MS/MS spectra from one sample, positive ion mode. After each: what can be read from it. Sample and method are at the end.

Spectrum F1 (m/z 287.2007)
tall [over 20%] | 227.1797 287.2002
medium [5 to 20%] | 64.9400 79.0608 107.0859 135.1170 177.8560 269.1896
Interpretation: Composition C19H27O2+; not identified further. Elutes at 159 s.
Peak formulas, by exact mass: 107.0859: C8H11+ | 135.1170: C10H15+ | 227.1797: C17H23+ (C2H4O2 lost) | 269.1896: C19H25O+ (H2O lost) | 287.2002: C19H27O2+ precursor

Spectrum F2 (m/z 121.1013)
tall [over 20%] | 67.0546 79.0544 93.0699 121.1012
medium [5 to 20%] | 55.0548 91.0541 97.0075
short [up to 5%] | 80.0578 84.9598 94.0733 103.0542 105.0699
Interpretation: Composition C9H13+; not identified further. Elutes at 159 s.
Peak formulas, by exact mass: 55.0548: C4H7+ (C5H6 lost) | 67.0546: C5H7+ (C4H6 lost) | 79.0544: C6H7+ (C3H6 lost) | 91.0541: C7H7+ (C2H6 lost) | 93.0699: C7H9+ (C2H4 lost) | 121.1012: C9H13+ precursor

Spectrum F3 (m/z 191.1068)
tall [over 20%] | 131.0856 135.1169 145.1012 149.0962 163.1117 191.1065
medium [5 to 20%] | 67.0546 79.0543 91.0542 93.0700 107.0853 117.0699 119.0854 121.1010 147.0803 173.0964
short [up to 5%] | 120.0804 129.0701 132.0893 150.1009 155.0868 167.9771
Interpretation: Composition C12H15O2+; not identified further. Elutes at 159 s.
Peak formulas, by exact mass: 67.0546: C5H7+ | 79.0543: C6H7+ | 91.0542: C7H7+ | 93.0700: C7H9+ (C5H6O2 lost) | 107.0853: C8H11+ (C4H4O2 lost) | 117.0699: C9H9+ (C3H6O2 lost) | 119.0854: C9H11+ (C3H4O2 lost) | 121.1010: C9H13+ (C3H2O2 lost) | 129.0701: C10H9+ (C2H6O2 lost) | 131.0856: C10H11+ (C2H4O2 lost) | 135.1169: C10H15+ (C2O2 lost) | 145.1012: C11H13+ (CH2O2 lost) | 147.0803: C10H11O+ (C2H4O lost) | 149.0962: C10H13O+ (C2H2O lost) | 163.1117: C11H15O+ (CO lost) | 173.0964: C12H13O+ (H2O lost) | 191.1065: C12H15O2+ precursor

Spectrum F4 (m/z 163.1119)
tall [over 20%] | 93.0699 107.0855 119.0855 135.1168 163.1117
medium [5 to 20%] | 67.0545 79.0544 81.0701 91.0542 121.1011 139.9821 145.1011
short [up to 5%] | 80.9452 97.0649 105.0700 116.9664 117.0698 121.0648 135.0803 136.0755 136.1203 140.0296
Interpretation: Composition C11H15O+; not identified further. Elutes at 160 s.
Peak formulas, by exact mass: 67.0545: C5H7+ (C6H8O lost) | 79.0544: C6H7+ (C5H8O lost) | 81.0701: C6H9+ (C5H6O lost) | 91.0542: C7H7+ (C4H8O lost) | 93.0699: C7H9+ (C4H6O lost) | 97.0649: C6H9O+ (C5H6 lost) | 107.0855: C8H11+ (C3H4O lost) | 117.0698: C9H9+ (C2H6O lost) | 119.0855: C9H11+ (C2H4O lost) | 121.1011: C9H13+ (C2H2O lost) | 135.1168: C10H15+ (CO lost) | 145.1011: C11H13+ (H2O lost) | 163.1117: C11H15O+ precursor

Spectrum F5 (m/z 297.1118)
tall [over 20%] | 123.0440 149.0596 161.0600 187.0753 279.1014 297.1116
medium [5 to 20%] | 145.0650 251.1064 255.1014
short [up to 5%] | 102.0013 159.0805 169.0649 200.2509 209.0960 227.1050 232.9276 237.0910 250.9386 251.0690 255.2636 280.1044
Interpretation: Composition C18H17O4+; not identified further. Elutes at 160 s.
Peak formulas, by exact mass: 123.0440: C7H7O2+ | 145.0650: C10H9O+ | 149.0596: C9H9O2+ | 161.0600: C10H9O2+ | 187.0753: C12H11O2+ | 209.0960: C15H13O+ (C3H4O3 lost) | 237.0910: C16H13O2+ (C2H4O2 lost) | 251.1064: C17H15O2+ (CH2O2 lost) | 255.1014: C16H15O3+ (C2H2O lost) | 279.1014: C18H15O3+ (H2O lost) | 297.1116: C18H17O4+ precursor

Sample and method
Organism or sample type: Rattus norvegicus
Instrument: Q Exactive
Study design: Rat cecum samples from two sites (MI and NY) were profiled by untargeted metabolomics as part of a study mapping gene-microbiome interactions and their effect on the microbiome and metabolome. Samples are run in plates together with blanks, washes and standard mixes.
Extract: 50% MeOH
Method: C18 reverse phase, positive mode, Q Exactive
Setting: site MI
Material: cecum
Title: CMI - SEED - Cecum Metabolomics
Tags: rat, cecum, SEED, CMI
